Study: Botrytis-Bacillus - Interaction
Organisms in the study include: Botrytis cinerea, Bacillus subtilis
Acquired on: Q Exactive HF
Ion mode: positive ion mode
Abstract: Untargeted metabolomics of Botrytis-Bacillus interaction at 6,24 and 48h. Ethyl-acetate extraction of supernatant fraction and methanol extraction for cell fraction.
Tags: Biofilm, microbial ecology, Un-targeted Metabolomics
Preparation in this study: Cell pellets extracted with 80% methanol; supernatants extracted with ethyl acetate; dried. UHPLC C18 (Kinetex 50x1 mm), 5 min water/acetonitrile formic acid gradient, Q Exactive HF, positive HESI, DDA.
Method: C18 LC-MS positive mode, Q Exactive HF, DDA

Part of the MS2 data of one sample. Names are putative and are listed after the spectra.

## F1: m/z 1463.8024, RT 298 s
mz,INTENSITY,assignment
101.0711,0.064,C4H9N2O+
102.0552,0.146,C4H8NO2+
115.0867,0.476,C5H11N2O+
136.0756,0.260,C8H10NO+
141.1020,0.078,C7H13N2O+
181.0971,0.040,
198.1237,0.083,C9H16N3O2+
226.1183,0.442,C10H16N3O3+
231.0960,0.041,
243.1127,0.111,C14H15N2O2+
246.1227,0.051,C11H14N6O+•
247.1078,0.073,C13H15N2O3+
249.1593,0.161,C14H21N2O2+
254.2469,0.042,
260.1396,0.064,C14H18N3O2+
264.1343,0.061,
326.1499,0.070,C18H20N3O3+
344.1601,0.060,
389.1809,0.115,
412.2224,0.043,
523.2551,0.056,
620.3087,0.080,
643.4047,0.040,
661.4147,0.065,
938.4601,0.055,
948.4445,0.056,
949.4296,0.057,
966.4545,0.191,
1080.5349,0.168,
1144.6649,0.057,
1392.7667,0.041,
1428.7692,0.073,
1435.8085,0.148,
1445.7909,0.190,
1446.7745,0.083,
1463.8013,1.000,C72H111N12O20+ (precursor)
## F2: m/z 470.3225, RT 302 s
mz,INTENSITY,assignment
70.0657,0.307,C4H8N+
84.0449,0.228,C4H6NO+
97.0762,0.033,
102.0554,0.379,C4H8NO2+
115.0868,1.000,C5H11N2O+
157.8293,0.021,
191.1799,0.024,
226.2161,0.076,C14H28NO+
229.1316,0.022,
## F3: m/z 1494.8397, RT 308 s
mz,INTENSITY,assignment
115.0868,0.533,C5H11N2O+
116.0907,0.084,
124.1119,0.123,C8H14N+
136.0757,0.308,C8H10NO+
137.0792,0.073,
166.0880,0.051,
169.1335,0.065,C9H17N2O+
198.1234,0.098,C9H16N3O2+
226.1184,0.452,C10H16N3O3+
227.1221,0.165,
231.0977,0.060,C9H15N2O5+
243.1129,0.089,C14H15N2O2+
244.1167,0.047,
246.1235,0.055,C13H16N3O2+
247.1057,0.083,C9H11N8O+
249.1594,0.125,C14H21N2O2+
250.1633,0.084,C7H20N7O3+
326.1506,0.049,C18H20N3O3+
389.1812,0.091,
390.1840,0.080,
524.2626,0.049,
621.3113,0.047,
995.4890,0.068,
996.4896,0.098,
997.5032,0.070,
1110.5665,0.069,
1111.5791,0.058,
1377.7662,0.047,
1394.7635,0.058,C72H104N11O17+ (CH12N2O3 lost)
1395.7727,0.164,C72H105N11O17+•
1459.8027,0.081,
1466.8514,0.259,C72H116N13O19+ (CO lost)
1476.8431,0.174,
1477.8013,0.073,
1492.8312,0.051,
1494.8420,1.000,C73H116N13O20+ (precursor)
## F4: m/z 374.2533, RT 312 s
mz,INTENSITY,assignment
55.0548,0.049,C4H7+
57.0704,0.034,
67.0548,0.025,
69.0705,0.109,C5H9+
71.0860,0.020,
74.0969,0.049,C4H12N+
81.0703,0.038,
83.0858,0.073,C6H11+
84.0449,0.647,C4H6NO+
95.0858,0.030,
97.0647,0.022,
97.1014,0.056,C7H13+
102.0552,0.470,C4H8NO2+
106.0502,0.021,
107.0857,0.025,
111.1169,0.031,
121.1011,0.073,C9H13+
130.0499,1.000,C5H8NO3+
135.1171,0.036,
148.0603,0.900,C5H10NO4+
191.1794,0.024,
200.1931,0.023,
209.1896,0.030,
303.3232,0.037,
356.2443,0.028,
## F5: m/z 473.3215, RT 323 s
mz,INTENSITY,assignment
56.0501,0.051,C3H6N+
84.0449,0.508,C4H6NO+
86.0966,0.116,C5H12N+
102.0552,1.000,C4H8NO2+
132.1022,0.067,C6H14NO2+
212.2003,0.198,C13H26NO+
221.9335,0.117,
221.9586,0.120,
303.3344,0.070,
314.2305,0.072,
## F6: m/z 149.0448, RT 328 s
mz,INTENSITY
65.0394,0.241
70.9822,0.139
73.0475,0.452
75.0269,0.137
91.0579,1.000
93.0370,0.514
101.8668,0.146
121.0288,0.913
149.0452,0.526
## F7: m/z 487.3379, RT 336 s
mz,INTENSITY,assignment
83.0858,0.031,
84.0449,0.479,C4H6NO+
86.0967,0.114,C5H12N+
102.0553,1.000,C4H8NO2+
132.1020,0.080,C6H14NO2+
184.9361,0.031,
197.1299,0.040,
208.8395,0.032,
209.1894,0.058,C14H25O+
226.2166,0.183,C14H28NO+
328.2470,0.059,
## F8: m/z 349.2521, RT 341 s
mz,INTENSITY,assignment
67.0546,0.168,C5H7+
81.0340,0.166,C5H5O+
81.0704,0.242,C6H9+
93.0702,0.160,C7H9+
95.0858,0.301,C7H11+
105.0701,0.111,C8H9+
107.0855,0.173,C8H11+
109.1015,0.109,C8H13+
119.0853,0.146,C9H11+
121.1013,0.203,C9H13+
131.0855,0.133,C10H11+
133.1014,0.214,C10H13+
135.1166,0.121,C10H15+
143.0855,0.098,C11H11+
145.1011,0.306,C11H13+
147.1165,0.098,C11H15+
157.1010,0.138,C12H13+ (C13H20O lost)
159.1169,0.196,C12H15+ (C13H18O lost)
169.1012,0.115,C13H13+ (C12H20O lost)
171.1164,0.167,C13H15+ (C12H18O lost)
183.1165,0.237,C14H15+ (C11H18O lost)
185.1323,0.198,C14H17+ (C11H16O lost)
195.1168,0.133,C15H15+ (C10H18O lost)
197.1319,0.151,C15H17+ (C10H16O lost)
209.1328,0.170,C16H17+ (C9H16O lost)
211.1477,0.125,C16H19+ (C9H14O lost)
221.1323,0.103,C17H17+ (C8H16O lost)
221.2664,0.184,
223.1477,0.178,C17H19+ (C8H14O lost)
235.1459,0.154,
237.1633,0.119,C18H21+ (C7H12O lost)
249.1631,0.100,C19H21+ (C6H12O lost)
289.1952,0.130,C22H25+ (C3H8O lost)
305.2257,0.121,C23H29+ (C2H4O lost)
331.2422,0.275,C25H31+ (H2O lost)
349.2541,1.000,C25H33O+ (precursor)
## F9: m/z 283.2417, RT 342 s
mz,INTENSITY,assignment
55.0550,0.074,C4H7+
67.0548,0.099,C5H7+
69.0705,0.063,C5H9+
79.0545,0.083,C6H7+
81.0704,0.240,C6H9+
83.0861,0.058,C6H11+
93.0704,0.214,C7H9+ (C14H22 lost)
95.0860,0.299,C7H11+ (C14H20 lost)
105.0700,0.121,C8H9+ (C13H22 lost)
107.0861,0.174,C8H11+ (C13H20 lost)
109.1013,0.160,C8H13+ (C13H18 lost)
117.0699,0.075,C9H9+ (C12H22 lost)
119.0854,0.138,C9H11+ (C12H20 lost)
121.1016,0.201,C9H13+ (C12H18 lost)
131.0854,0.116,C10H11+ (C11H20 lost)
133.1011,0.227,C10H13+ (C11H18 lost)
135.1170,0.268,C10H15+ (C11H16 lost)
145.1015,0.224,C11H13+ (C10H18 lost)
147.1169,0.206,C11H15+ (C10H16 lost)
149.1326,0.187,C11H17+ (C10H14 lost)
159.1167,0.171,C12H15+ (C9H16 lost)
161.1326,0.155,C12H17+ (C9H14 lost)
171.1170,0.067,C13H15+ (C8H16 lost)
173.1327,0.201,C13H17+ (C8H14 lost)
175.1477,0.139,C13H19+ (C8H12 lost)
185.1331,0.111,C14H17+ (C7H14 lost)
187.1472,0.179,
189.1639,0.117,C14H21+ (C7H10 lost)
199.1479,0.116,C15H19+ (C6H12 lost)
201.1638,0.189,C15H21+ (C6H10 lost)
213.1634,0.077,C16H21+ (C5H10 lost)
223.1483,0.161,
227.1794,0.128,C17H23+ (C4H8 lost)
237.1647,0.090,
268.9766,0.099,
283.2430,1.000,C21H31+ (precursor)
## F10: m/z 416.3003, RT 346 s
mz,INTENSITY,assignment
56.0500,0.032,
57.0706,0.061,C4H9+
69.0704,0.070,C5H9+
74.0969,0.057,C4H12N+
83.0861,0.085,C6H11+
84.0449,0.556,C4H6NO+
95.0855,0.055,C7H11+
97.1015,0.071,C7H13+
102.0553,0.470,C4H8NO2+
107.0853,0.030,
111.1174,0.032,
121.1010,0.067,C9H13+
121.8428,0.025,
124.9820,0.025,
130.0500,1.000,C5H8NO3+
135.1167,0.040,
148.0604,0.894,C5H10NO4+
233.2249,0.036,
263.9760,0.025,
303.3032,0.030,
303.3390,0.033,
## F11: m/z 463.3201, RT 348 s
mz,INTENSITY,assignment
67.0548,0.397,C5H7+
69.0704,0.282,C5H9+
79.0548,0.422,C6H7+
81.0704,0.702,C6H9+
91.0546,0.380,C7H7+
93.0703,1.000,C7H9+
95.0859,0.726,C7H11+
105.0702,0.896,C8H9+
107.0858,0.870,C8H11+
109.1014,0.391,C8H13+
117.0700,0.227,C9H9+
119.0857,0.756,C9H11+
121.1013,0.531,C9H13+
125.0597,0.245,C7H9O2+
131.0855,0.534,C10H11+
133.1012,0.622,C10H13+
135.1168,0.275,C10H15+
143.0855,0.486,C11H11+
145.1011,0.855,C11H13+
147.1167,0.457,C11H15+
155.0857,0.220,C12H11+
157.1011,0.492,C12H13+
159.1167,0.510,C12H15+
161.1325,0.219,C12H17+
169.1013,0.325,C13H13+
171.1166,0.445,C13H15+
173.1324,0.276,C13H17+
183.1170,0.434,C14H15+
185.1324,0.446,C14H17+
195.1169,0.302,C15H15+
197.1325,0.417,C15H17+
199.1479,0.346,C15H19+
209.1324,0.257,C16H17+
211.1480,0.314,C16H19+
223.1485,0.242,C17H19+
463.3199,0.390,C31H43O3+ (precursor)
## F12: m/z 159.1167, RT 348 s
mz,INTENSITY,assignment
54.0788,0.019,
55.9350,0.136,
67.0548,0.023,C5H7+ (C7H8 lost)
72.0450,0.024,
76.9333,0.056,
88.1161,0.024,
91.0545,0.053,C7H7+ (C5H8 lost)
105.0700,0.044,C8H9+ (C4H6 lost)
117.0701,0.193,C9H9+ (C3H6 lost)
117.9595,0.064,
119.0855,0.030,C9H11+ (C3H4 lost)
125.9608,0.035,
128.9507,0.045,
129.0702,0.031,C10H9+ (C2H6 lost)
130.0782,0.039,C10H10+•
131.0854,0.378,C10H11+ (C2H4 lost)
134.9849,0.019,
135.9704,0.061,
144.0932,0.130,C11H12+•
146.9612,0.064,
153.9555,0.034,
159.1166,1.000,C12H15+ (precursor)
## F13: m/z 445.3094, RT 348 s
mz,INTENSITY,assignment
67.0548,0.269,C5H7+
79.0547,0.245,C6H7+
81.0704,0.549,C6H9+
91.0546,0.239,C7H7+
93.0703,0.672,C7H9+
95.0859,0.629,C7H11+
105.0702,0.561,C8H9+
107.0858,0.528,C8H11+
109.1014,0.225,C8H13+
119.0857,0.452,C9H11+
121.1013,0.339,C9H13+
131.0855,0.393,C10H11+
133.1011,0.471,C10H13+
135.1167,0.258,C10H15+
139.0754,0.163,C8H11O2+
143.0855,0.278,C11H11+
145.1011,0.751,C11H13+
147.1166,0.313,C11H15+
151.0752,0.163,C9H11O2+
157.1011,0.270,C12H13+
159.1167,0.364,C12H15+
169.1014,0.218,C13H13+
171.1167,0.361,C13H15+
173.1322,0.213,C13H17+
181.1012,0.150,C14H13+
183.1167,0.294,C14H15+
185.1323,0.358,C14H17+
195.1167,0.242,C15H15+
197.1325,0.292,C15H17+
199.1481,0.181,C15H19+
209.1320,0.192,C16H17+
211.1479,0.212,C16H19+
223.1478,0.186,C17H19+
235.1483,0.161,C18H19+
237.1636,0.151,C18H21+
445.3096,1.000,C31H41O2+ (precursor)
## F14: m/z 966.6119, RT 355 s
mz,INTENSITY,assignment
72.0812,0.132,
84.0445,0.137,C4H6NO+
86.0969,1.000,C5H12N+
102.0549,0.139,C4H8NO2+
130.0491,0.052,
139.0882,0.042,
154.1592,0.078,C10H20N+
183.1121,0.065,C9H15N2O2+
185.1650,0.087,C10H21N2O+
199.1806,0.248,C11H23N2O+
201.1231,0.202,C9H17N2O3+
213.1581,0.048,
217.9857,0.459,
218.0116,0.083,
227.1747,0.190,
229.1183,0.112,C10H17N2O4+
229.2488,0.054,
245.1863,0.059,C12H25N2O3+
254.1747,0.055,C14H24NO3+
282.1700,0.130,C15H24NO4+
300.1802,0.196,C15H26NO5+
303.3369,0.089,
328.1847,0.104,
342.2029,0.066,C16H28N3O5+
395.2556,0.127,
413.2667,0.106,C22H33N6O2+
441.2674,0.105,C16H37N6O8+
508.3398,0.077,
558.3228,0.046,
685.4514,0.082,
776.1412,0.048,
## F15: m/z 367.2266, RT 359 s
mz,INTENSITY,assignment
67.0548,1.000,C5H7+
79.0548,0.540,C6H7+
81.0340,0.125,C5H5O+
81.0704,0.652,C6H9+
83.0495,0.105,C5H7O+
91.0547,0.512,C7H7+
93.0703,0.396,C7H9+
95.0495,0.165,C6H7O+
95.0858,0.126,C7H11+
97.0289,0.116,C5H5O2+
105.0701,0.750,C8H9+
107.0494,0.309,C7H7O+
107.0858,0.588,C8H11+
109.1014,0.759,C8H13+
117.0699,0.405,C9H9+
119.0496,0.113,C8H7O+
119.0857,0.121,C9H11+
129.0698,0.521,C10H9+
131.0492,0.517,C9H7O+
131.0856,0.303,C10H11+
133.0641,0.181,C9H9O+
133.1012,0.413,C10H13+
135.1167,0.172,C10H15+
141.0702,0.172,C11H9+
143.0856,0.161,C11H11+
145.0645,0.131,C10H9O+
155.0852,0.273,C12H11+
157.0645,0.124,C11H9O+
157.1013,0.112,C12H13+
159.0804,0.132,C11H11O+
165.0699,0.104,C13H9+
167.0852,0.118,C13H11+
169.1011,0.166,C13H13+ (C11H18O3 lost)
171.1171,0.132,C13H15+ (C11H16O3 lost)
183.0805,0.136,C13H11O+ (C11H20O2 lost)
217.8383,0.581,
## F16: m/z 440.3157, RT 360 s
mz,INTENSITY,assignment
57.0706,0.107,C4H9+
71.0516,0.031,
74.0970,1.000,C4H12N+
160.0204,0.029,
171.9005,0.030,
438.0790,0.028,
## F17: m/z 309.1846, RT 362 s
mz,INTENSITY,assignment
56.0669,0.037,
74.9709,0.031,
83.9744,0.032,
91.0547,1.000,C7H7+
105.0701,0.900,C8H9+
117.0701,0.058,C9H9+ (C12H16O2 lost)
119.0857,0.041,C9H11+ (C12H14O2 lost)
129.0697,0.034,
131.0857,0.668,C10H11+ (C11H14O2 lost)
143.0852,0.069,C11H11+ (C10H14O2 lost)
145.1011,0.875,C11H13+ (C10H12O2 lost)
157.1013,0.183,C12H13+ (C9H12O2 lost)
171.1166,0.090,C13H15+ (C8H10O2 lost)
185.1490,0.037,
249.1636,0.032,
277.1580,0.128,C20H21O+ (CH4O lost)
## F18: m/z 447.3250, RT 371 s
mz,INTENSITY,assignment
67.0548,0.242,C5H7+
79.0547,0.220,C6H7+
81.0703,0.501,C6H9+
91.0547,0.181,C7H7+
93.0703,0.687,C7H9+
95.0859,0.679,C7H11+
105.0702,0.473,C8H9+
107.0858,0.545,C8H11+
109.1014,0.300,C8H13+
119.0857,0.455,C9H11+
121.1013,0.417,C9H13+
131.0856,0.349,C10H11+
133.1012,0.614,C10H13+
135.1169,0.332,C10H15+
139.0753,0.240,C8H11O2+
143.0855,0.252,C11H11+
145.1011,0.792,C11H13+
147.1167,0.466,C11H15+
149.1324,0.187,C11H17+
157.1010,0.223,C12H13+
159.1167,0.446,C12H15+
161.1322,0.233,C12H17+
169.1011,0.173,C13H13+
171.1167,0.337,C13H15+
173.1323,0.314,C13H17+
183.1166,0.268,C14H15+
185.1323,0.375,C14H17+
187.1480,0.251,C14H19+
195.1168,0.159,C15H15+
197.1324,0.283,C15H17+
199.1479,0.318,C15H19+
211.1476,0.211,C16H19+
213.1637,0.180,C16H21+
225.1636,0.194,C17H21+
239.1790,0.175,C18H23+
447.3252,1.000,C31H43O2+ (precursor)

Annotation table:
F1 (1463.8024): Tentative: Plipistatin (C72H110N12O20, [M+H]+), CCCCCCCCCCCCCC(O)CC(=O)NC(CCC(=O)O)C(=O)NC(CCCN)C(=O)NC1Cc2ccc(cc2)OC(=O)C(C(C)CC)NC(=O)C(Cc2ccc(O)cc2)NC(=O)C(CCC(N)=O)NC(=O)C2CCCN2C(=O)C(C)NC(=O)C(CCC(=O)O)NC(=O)C(C(C)O)NC1=O, or a close isomer. Branching and double-bond position are not determined by this spectrum.
F2 (470.3225): Composition C24H44N3O6+; not identified further.
F3 (1494.8397): Composition C73H116N13O20+; not identified further. This ion alone may not settle the call.
F4 (374.2533): Likely formula C19H35NO6 ([M+H]+, ion C19H36NO6+). Likely class: Carboxylic acids and derivatives.
Ranked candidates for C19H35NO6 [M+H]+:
3-hydroxytetradecanoyl glutamic acid, CCCCCCCCCCCC(O)CC(=O)NC(CCC(=O)O)C(=O)O (in silico) 12%
something else 88%
F5 (473.3215): Likely formula C24H44N2O7 ([M+H]+, ion C24H45N2O7+).
Ranked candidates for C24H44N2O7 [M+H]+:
CCCCCCCCCCC(O)CC(=O)NC(CCC(=O)O)C(=O)NC(CC(C)C)C(=O)O (in silico) 6%
CCCCCCCCCCC(O)CC(=O)NC(CCC(=O)O)C(=O)NC(C(=O)O)C(C)CC (in silico) 4%
something else 90%
F6 (149.0448): Unassigned.
F7 (487.3379): Likely formula C25H46N2O7 ([M+H]+, ion C25H47N2O7+).
Ranked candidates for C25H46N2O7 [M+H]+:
Gageotetrin A, CCC(C)CCCCCCCC(O)CC(=O)NC(CCC(=O)O)C(=O)NC(CC(C)C)C(=O)O 13%
CCCCCCCCCCCC(O)CC(=O)NC(CCC(=O)O)C(=O)NC(CC(C)C)C(=O)O (in silico) 6%
CCCCCCCCCCCC(O)CC(=O)NC(CCC(=O)O)C(=O)NC(C(=O)O)C(C)CC (in silico) 3%
something else 78%
F8 (349.2521): Composition C25H33O+; not identified further.
F9 (283.2417): Composition C21H31+; not identified further.
Ranked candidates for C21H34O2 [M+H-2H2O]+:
C=CC1CCC2C3C(O)CC4CC(O)CCC4(C)C3CCC12C 13%
C=CC1CCC2C3CCC4CC(O)CCC4(C)C3CC(O)C12C 7%
something else 80%
F10 (416.3003): Likely formula C22H41NO6 ([M+H]+, ion C22H42NO6+).
Ranked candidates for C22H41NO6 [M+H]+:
CCCCCCCCCCCCCCC(O)CC(=O)NC(CCC(=O)O)C(=O)O (in silico) 19%
something else 81%
F11 (463.3201): Best ion formula, uncertain: C31H43O3+.
F12 (159.1167): Composition C12H15+; not identified further.
Ranked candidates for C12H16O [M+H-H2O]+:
4,6-dimethyl-1,2,3,4-tetrahydronaphthalen-1-ol, Cc1ccc2c(c1)C(C)CCC2O 9%
1,6-dimethyl-3,4-dihydro-2H-naphthalen-1-ol, Cc1ccc2c(c1)CCCC2(C)O 9%
4,5-dimethyl-1,2,3,4-tetrahydronaphthalen-1-ol, Cc1cccc2c1C(C)CCC2O 5%
2,2,5-trimethyl-1,3-dihydroinden-1-ol, Cc1ccc2c(c1)CC(C)(C)C2O 3%
something else 74%
F13 (445.3094): Best ion formula, uncertain: C31H41O2+.
F14 (966.6119): Level 3: related to the [M+H]+ ion of Surfactin B, CC(C)CCCCCCCCC1CC(=O)NC(CCC(=O)O)C(=O)NC(CC(C)C)C(=O)NC(CC(C)C)C(=O)NC(C(C)C)C(=O)NC(CC(=O)O)C(=O)NC(CC(C)C)C(=O)NC(CC(C)C)C(=O)O1, with -C4H8 (-56.0626 Da). Ion C48H84N7O13+, neutral C48H83N7O13. The link is tentative.
F15 (367.2266): Composition C24H31O3+; not identified further.
F16 (440.3157): Composition C28H42NO3+; not identified further.
F17 (309.1846): Composition C21H25O2+; not identified further.
F18 (447.3250): The ion is best explained as C31H43O2+.
